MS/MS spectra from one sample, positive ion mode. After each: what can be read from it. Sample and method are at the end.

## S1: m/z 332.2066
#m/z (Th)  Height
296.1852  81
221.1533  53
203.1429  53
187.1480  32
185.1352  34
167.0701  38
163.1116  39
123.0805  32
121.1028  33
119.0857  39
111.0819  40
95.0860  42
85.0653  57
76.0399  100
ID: Assigned ions: 296.1852 C16H26NO4+, 203.1429 C14H19O+, 85.0653 C5H9O+, 76.0399 C2H6NO2+. Likely formula C16H29NO6 ([M+H]+, ion C16H30NO6+). (p = 0.93). Retention time: 2.5 min.

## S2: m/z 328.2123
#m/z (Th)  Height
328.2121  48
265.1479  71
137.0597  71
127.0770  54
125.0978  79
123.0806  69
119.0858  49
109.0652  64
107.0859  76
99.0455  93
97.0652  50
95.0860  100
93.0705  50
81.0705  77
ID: Ion formula C17H30NO5+; adduct and structure open. This ion alone may not settle the call. (p = 0.92). Retention time: 3.2 min.

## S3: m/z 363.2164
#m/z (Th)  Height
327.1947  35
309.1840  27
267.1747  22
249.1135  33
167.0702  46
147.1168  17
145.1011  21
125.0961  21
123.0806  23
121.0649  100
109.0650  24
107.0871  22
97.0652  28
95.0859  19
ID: Fragments: 309.1840 C21H25O2+, 121.0649 C8H9O+, 109.0650 C7H9O+, 97.0652 C6H9O+. C21H30O5, [M+H]+: Hydrocortisone or an isomer (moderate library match). CC12CCC(=O)C=C1CCC1C2C(O)CC2(C)C1CCC2(O)C(=O)CO. (Lipids and lipid-like molecules > Steroids and steroid derivatives). Retention time: 3.3 min.

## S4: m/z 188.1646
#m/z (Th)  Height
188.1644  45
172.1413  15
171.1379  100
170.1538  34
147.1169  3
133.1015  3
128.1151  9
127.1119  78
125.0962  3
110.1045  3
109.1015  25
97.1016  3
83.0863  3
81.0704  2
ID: Main product ions: 171.1379 C10H19O2+, 170.1538 C10H20NO+, 127.1119 C8H15O+, 109.1015 C8H13+. Likely formula C10H21NO2 ([M+H]+, ion C10H22NO2+). Likely class: Organonitrogen compounds. (p = 0.76). Retention time: 3.3 min.
Chance of each structure for C10H21NO2 [M+H]+: NAE 8:0, CCCCCCCC(=O)NCCO, p=0.35; 2-aminoethyl octanoate, CCCCCCCC(=O)OCCN (in silico), p=0.04; other, p=0.61

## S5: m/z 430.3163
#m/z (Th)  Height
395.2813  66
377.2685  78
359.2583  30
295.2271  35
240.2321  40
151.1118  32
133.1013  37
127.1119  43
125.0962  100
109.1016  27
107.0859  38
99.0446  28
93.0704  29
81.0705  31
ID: Peaks explained: 377.2685 C23H37O4+, 240.2321 C15H30NO+, 127.1119 C8H15O+. Ion formula C23H44NO6+; adduct and structure open. (p = 0.97). Retention time: 4.3 min.

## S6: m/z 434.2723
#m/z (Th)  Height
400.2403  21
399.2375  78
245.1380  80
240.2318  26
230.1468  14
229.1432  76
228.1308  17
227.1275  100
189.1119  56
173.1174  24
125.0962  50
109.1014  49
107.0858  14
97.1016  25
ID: Ion formula C21H40NO8+; adduct and structure open. (p = 0.99). Retention time: 4.3 min.

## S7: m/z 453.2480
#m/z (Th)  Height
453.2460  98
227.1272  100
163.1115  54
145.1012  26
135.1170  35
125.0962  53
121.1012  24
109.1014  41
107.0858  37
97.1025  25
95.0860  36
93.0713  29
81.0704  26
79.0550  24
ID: Ion formula C24H37O8+; adduct and structure open. This ion alone may not settle the call. (p = 0.92). Retention time: 4.5 min.

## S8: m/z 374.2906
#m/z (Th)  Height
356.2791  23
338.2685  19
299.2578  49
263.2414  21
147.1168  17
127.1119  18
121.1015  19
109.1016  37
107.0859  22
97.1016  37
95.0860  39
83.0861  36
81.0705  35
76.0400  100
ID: Fragments: 299.2578 C18H35O3+, 95.0860 C7H11+, 76.0400 C2H6NO2+. Likely formula C20H39NO5 ([M+H]+, ion C20H40NO5+). (p = 0.78). Retention time: 4.6 min.

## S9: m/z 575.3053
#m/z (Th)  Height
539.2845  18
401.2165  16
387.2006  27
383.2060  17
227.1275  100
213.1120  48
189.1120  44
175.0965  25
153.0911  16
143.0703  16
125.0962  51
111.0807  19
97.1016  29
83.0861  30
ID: Fragment formulas: 387.2006 C19H31O8+, 227.1275 C12H19O4+, 213.1120 C11H17O4+, 189.1120 C9H17O4+, 97.1016 C7H13+, 83.0861 C6H11+. Ion formula C28H47O12+; adduct and structure open. Likely class: Glycerolipids. (p = 1.00). Retention time: 4.6 min.

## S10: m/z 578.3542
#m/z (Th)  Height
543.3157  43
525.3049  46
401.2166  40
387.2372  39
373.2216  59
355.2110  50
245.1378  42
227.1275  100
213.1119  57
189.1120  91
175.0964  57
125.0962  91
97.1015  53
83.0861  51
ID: Peaks explained: 373.2216 C19H33O7+, 227.1275 C12H19O4+, 189.1120 C9H17O4+. Ion formula C28H52NO11+; adduct and structure open. Likely class: Glycerolipids. (p = 0.99). Retention time: 4.7 min.

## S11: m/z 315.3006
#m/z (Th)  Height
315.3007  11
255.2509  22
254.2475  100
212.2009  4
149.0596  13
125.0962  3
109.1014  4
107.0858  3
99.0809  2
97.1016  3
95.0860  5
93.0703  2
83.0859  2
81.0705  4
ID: Assigned ions: 254.2475 C16H32NO+, 95.0860 C7H11+. Likely formula C18H38N2O2 ([M+H]+, ion C18H39N2O2+). (p = 0.97). Retention time: 4.8 min.

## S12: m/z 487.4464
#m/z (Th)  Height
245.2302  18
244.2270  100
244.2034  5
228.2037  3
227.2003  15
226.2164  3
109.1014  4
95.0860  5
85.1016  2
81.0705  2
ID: Peaks explained: 244.2270 C14H30NO2+, 227.2003 C14H27O2+, 95.0860 C7H11+. Ion formula C28H59N2O4+; adduct and structure open. (p = 0.93). Retention time: 5.0 min.

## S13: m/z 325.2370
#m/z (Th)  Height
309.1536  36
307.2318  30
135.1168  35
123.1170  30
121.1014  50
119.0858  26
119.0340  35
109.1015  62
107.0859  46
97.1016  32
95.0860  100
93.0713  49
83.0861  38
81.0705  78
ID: Fragments: 121.1014 C9H13+, 109.1015 C8H13+, 107.0859 C8H11+, 95.0860 C7H11+, 83.0861 C6H11+, 81.0705 C6H9+. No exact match. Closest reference: FA 18:2;O ([M+H]+ 297.2424), shifted by +27.9949 (+CO). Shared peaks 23, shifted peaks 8. Likely C19H32O4, observed as [M+H]+. Treat the relationship as a lead only. Retention time: 5.1 min.

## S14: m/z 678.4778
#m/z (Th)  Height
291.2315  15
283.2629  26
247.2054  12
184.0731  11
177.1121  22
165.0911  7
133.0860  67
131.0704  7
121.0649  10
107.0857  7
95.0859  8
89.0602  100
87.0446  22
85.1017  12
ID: Main product ions: 283.2629 C18H35O2+, 177.1121 C8H17O4+, 133.0860 C6H13O3+, 89.0602 C4H9O2+. Likely formula C35H64O11 ([M+NH4]+, ion C35H68NO11+). (p = 0.91). Retention time: 5.4 min.
Chance of each structure for C35H64O11 [M+NH4]+: CCCCCCCCCc1ccc(OCCOCCOCCOCCOCCOCCOCCOCCOCCOCCO)cc1, p=0.49; CCCCCCC(C)(C)c1ccc(OCCOCCOCCOCCOCCOCCOCCOCCOCCOCCO)cc1, p=0.06; CCCCCCCCCc1ccccc1OCCOCCOCCOCCOCCOCCOCCOCCOCCOCCO, p=0.04; CC(C)C(C)CC(C)(C)c1ccc(OCCOCCOCCOCCOCCOCCOCCOCCOCCOCCO)cc1, p=0.04; other, p=0.37

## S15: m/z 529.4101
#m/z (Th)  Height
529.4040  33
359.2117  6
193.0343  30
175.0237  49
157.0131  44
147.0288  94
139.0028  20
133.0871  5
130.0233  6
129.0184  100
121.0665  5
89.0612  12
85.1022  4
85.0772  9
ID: Fragments: 193.0343 C6H9O7+, 175.0237 C6H7O6+, 157.0131 C6H5O5+, 147.0288 C5H7O5+, 129.0184 C5H5O4+. Likely formula C30H56O7 ([M+H]+, ion C30H57O7+). (p = 0.97). Retention time: 6.6 min.
Chance of each structure for C30H56O7 [M+H]+: tris(2-ethylhexyl) 2-hydroxypropane-1,2,3-tricarboxylate, CCCCC(CC)COC(=O)CC(O)(CC(=O)OCC(CC)CCCC)C(=O)OCC(CC)CCCC, p=0.09; trioctan-3-yl 2-hydroxypropane-1,2,3-tricarboxylate, CCCCCC(CC)OC(=O)CC(O)(CC(=O)OC(CC)CCCCC)C(=O)OC(CC)CCCCC, p=0.05; trioctan-4-yl 2-hydroxypropane-1,2,3-tricarboxylate, CCCCC(CCC)OC(=O)CC(O)(CC(=O)OC(CCC)CCCC)C(=O)OC(CCC)CCCC, p=0.04; trioctan-2-yl 2-hydroxypropane-1,2,3-tricarboxylate, CCCCCCC(C)OC(=O)CC(O)(CC(=O)OC(C)CCCCCC)C(=O)OC(C)CCCCCC, p=0.04; 5-dodecoxy-3-dodecoxycarbonyl-3-hydroxy-5-oxopentanoic acid, CCCCCCCCCCCCOC(=O)CC(O)(CC(=O)O)C(=O)OCCCCCCCCCCCC, p=0.03; other, p=0.75

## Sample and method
Listed for the study as a whole: Homo sapiens, environmental samples
MS platform: Orbitrap (Q-Exactive)
Preparation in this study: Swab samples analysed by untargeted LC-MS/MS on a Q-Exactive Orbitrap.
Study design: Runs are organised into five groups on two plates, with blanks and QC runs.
Material: swab
